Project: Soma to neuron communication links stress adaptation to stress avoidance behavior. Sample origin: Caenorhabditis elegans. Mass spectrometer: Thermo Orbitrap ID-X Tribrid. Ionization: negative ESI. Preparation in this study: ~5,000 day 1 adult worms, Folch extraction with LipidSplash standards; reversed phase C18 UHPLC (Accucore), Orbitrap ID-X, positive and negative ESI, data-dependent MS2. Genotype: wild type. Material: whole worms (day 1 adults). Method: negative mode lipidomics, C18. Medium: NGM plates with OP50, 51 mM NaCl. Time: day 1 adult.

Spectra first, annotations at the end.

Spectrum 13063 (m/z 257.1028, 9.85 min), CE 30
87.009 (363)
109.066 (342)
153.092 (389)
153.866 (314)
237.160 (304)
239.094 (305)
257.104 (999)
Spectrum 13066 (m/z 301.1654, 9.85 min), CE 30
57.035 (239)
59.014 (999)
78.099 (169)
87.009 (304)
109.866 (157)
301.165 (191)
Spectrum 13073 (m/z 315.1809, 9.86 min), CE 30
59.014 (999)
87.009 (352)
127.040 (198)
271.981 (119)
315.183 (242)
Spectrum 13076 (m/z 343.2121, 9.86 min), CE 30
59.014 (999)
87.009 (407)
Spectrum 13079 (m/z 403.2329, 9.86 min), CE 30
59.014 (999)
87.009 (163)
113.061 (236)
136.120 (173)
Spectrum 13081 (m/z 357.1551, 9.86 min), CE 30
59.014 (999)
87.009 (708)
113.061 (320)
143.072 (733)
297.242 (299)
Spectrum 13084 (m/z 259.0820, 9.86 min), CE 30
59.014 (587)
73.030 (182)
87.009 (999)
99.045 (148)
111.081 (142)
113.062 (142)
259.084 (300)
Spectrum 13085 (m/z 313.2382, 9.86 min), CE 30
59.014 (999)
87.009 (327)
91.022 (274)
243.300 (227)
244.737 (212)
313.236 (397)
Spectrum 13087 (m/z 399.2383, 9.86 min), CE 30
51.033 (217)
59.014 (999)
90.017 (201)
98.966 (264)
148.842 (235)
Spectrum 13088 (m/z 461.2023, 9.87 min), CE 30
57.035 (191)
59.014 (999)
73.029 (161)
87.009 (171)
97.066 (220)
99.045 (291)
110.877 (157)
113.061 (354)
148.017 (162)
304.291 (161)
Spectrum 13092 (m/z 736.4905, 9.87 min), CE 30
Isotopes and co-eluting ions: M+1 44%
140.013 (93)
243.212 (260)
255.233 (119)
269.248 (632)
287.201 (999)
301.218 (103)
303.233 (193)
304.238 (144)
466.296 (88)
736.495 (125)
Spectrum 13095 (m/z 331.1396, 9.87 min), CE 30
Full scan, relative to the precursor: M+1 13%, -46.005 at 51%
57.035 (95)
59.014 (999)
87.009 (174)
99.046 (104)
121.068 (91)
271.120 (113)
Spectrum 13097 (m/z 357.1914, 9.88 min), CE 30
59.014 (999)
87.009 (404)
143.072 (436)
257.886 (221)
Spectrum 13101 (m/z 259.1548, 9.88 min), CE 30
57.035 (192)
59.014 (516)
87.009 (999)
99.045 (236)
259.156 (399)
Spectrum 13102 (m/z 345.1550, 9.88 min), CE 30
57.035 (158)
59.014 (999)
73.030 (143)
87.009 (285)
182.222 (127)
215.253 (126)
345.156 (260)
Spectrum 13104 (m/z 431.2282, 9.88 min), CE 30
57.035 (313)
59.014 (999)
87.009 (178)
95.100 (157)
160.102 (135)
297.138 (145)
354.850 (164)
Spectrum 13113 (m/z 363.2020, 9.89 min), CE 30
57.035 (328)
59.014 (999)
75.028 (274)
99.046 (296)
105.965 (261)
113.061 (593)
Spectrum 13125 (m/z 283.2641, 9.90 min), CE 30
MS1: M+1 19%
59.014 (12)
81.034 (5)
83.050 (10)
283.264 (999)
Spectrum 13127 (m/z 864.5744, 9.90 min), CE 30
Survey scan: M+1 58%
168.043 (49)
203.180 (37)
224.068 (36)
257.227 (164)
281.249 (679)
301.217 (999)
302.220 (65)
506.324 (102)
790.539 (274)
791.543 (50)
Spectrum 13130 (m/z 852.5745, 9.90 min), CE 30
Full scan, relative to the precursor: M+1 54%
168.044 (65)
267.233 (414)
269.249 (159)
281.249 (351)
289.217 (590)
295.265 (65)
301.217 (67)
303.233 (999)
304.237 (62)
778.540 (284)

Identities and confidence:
13063 (257.1028): Ion formula C12H17O6-; adduct and structure open. (p = 0.94).
Assigned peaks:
257.104: C12H17O6- (precursor)
153.092: C9H13O2-
109.066: C7H9O-
87.009: C3H3O3-
13066 (301.1654): Ion formula C15H25O6-; adduct and structure open.
Assigned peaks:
301.165: C15H25O6- (precursor)
87.009: C3H3O3-
59.014: C2H3O2-
57.035: C3H5O-
13073 (315.1809): Ion formula C16H27O6-; adduct and structure open. (p = 0.99).
Assigned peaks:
315.183: C16H27O6- (precursor)
127.040: C6H7O3-
87.009: C3H3O3-
59.014: C2H3O2-
13076 (343.2121): Ion formula C18H31O6-; adduct and structure open.
Assigned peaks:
87.009: C3H3O3-
59.014: C2H3O2-
13079 (403.2329): Ion formula C20H35O8-; adduct and structure open. (p = 0.92).
Assigned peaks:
113.061: C6H9O2-
87.009: C3H3O3-
59.014: C2H3O2-
13081 (357.1551): Ion formula C17H25O8-; adduct and structure open. (p = 0.91).
Assigned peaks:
143.072: C7H11O3-
113.061: C6H9O2-
87.009: C3H3O3-
59.014: C2H3O2-
13084 (259.0820): Ion formula C11H15O7-; adduct and structure open.
Assigned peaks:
259.084: C11H15O7- (precursor)
113.062: C6H9O2-
111.081: C7H11O-
99.045: C5H7O2-
87.009: C3H3O3-
73.030: C3H5O2-
59.014: C2H3O2-
13085 (313.2382): Ion formula C18H33O4-; adduct and structure open.
Assigned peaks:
313.236: C18H33O4- (precursor)
87.009: C3H3O3-
59.014: C2H3O2-
13087 (399.2383): Ion formula C21H35O7-; adduct and structure open.
Assigned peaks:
59.014: C2H3O2-
13088 (461.2023): Ion formula C21H33O11-; adduct and structure open. (p = 0.99).
Assigned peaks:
113.061: C6H9O2-
99.045: C5H7O2-
97.066: C6H9O-
87.009: C3H3O3-
73.029: C3H5O2-
59.014: C2H3O2-
57.035: C3H5O-
13092 (736.4905): [M-H]- of PE 17:0_19:5, C41H72NO8P (rule-based lipid annotation).
Assigned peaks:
736.495: C41H71NO8P- (precursor)
303.233: C20H31O2-
301.218: C20H29O2-
287.201: C19H27O2-
269.248: C17H33O2-
255.233: C16H31O2-
243.212: C18H27-
140.013: C2H7NO4P-
13095 (331.1396): Ion formula C15H23O8-; adduct and structure open.
Assigned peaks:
99.046: C5H7O2-
87.009: C3H3O3-
59.014: C2H3O2-
57.035: C3H5O-
13097 (357.1914): Ion formula C18H29O7-; adduct and structure open. (p = 0.99).
Assigned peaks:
143.072: C7H11O3-
87.009: C3H3O3-
59.014: C2H3O2-
13101 (259.1548): Ion formula C13H23O5-; adduct and structure open. (p = 1.00).
Assigned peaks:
259.156: C13H23O5- (precursor)
99.045: C5H7O2-
87.009: C3H3O3-
59.014: C2H3O2-
57.035: C3H5O-
13102 (345.1550): Ion formula C16H25O8-; adduct and structure open. (p = 0.97).
Assigned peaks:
345.156: C16H25O8- (precursor)
87.009: C3H3O3-
73.030: C3H5O2-
59.014: C2H3O2-
57.035: C3H5O-
13104 (431.2282): Ion formula C21H35O9-; adduct and structure open. (p = 1.00).
Assigned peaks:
87.009: C3H3O3-
59.014: C2H3O2-
57.035: C3H5O-
13113 (363.2020): Ion formula C17H31O8-; adduct and structure open. (p = 0.94).
Assigned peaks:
113.061: C6H9O2-
99.046: C5H7O2-
59.014: C2H3O2-
57.035: C3H5O-
13125 (283.2641): Ion formula C18H35O2-; adduct and structure open. Possibly formed in the source. (p = 0.99).
Assigned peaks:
283.264: C18H35O2- (precursor)
83.050: C5H7O-
59.014: C2H3O2-
13127 (864.5744): phosphatidylcholine; PC 18:1_20:5; C46H80NO8P; [M+CH3COO]-.
Assigned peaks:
790.539: C45H77NO8P- (loss of C3H6O2)
506.324: C25H49NO7P-
301.217: C20H29O2-
281.249: C18H33O2-
257.227: C19H29-
168.043: C4H11NO4P-
13130 (852.5745): phosphatidylcholine; PC 37:5; C45H80NO8P; [M+CH3COO]-.
Assigned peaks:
778.540: C44H77NO8P- (loss of C3H6O2)
303.233: C20H31O2-
301.217: C20H29O2-
289.217: C19H29O2-
281.249: C18H33O2-
269.249: C17H33O2-
267.233: C17H31O2-
168.044: C4H11NO4P-
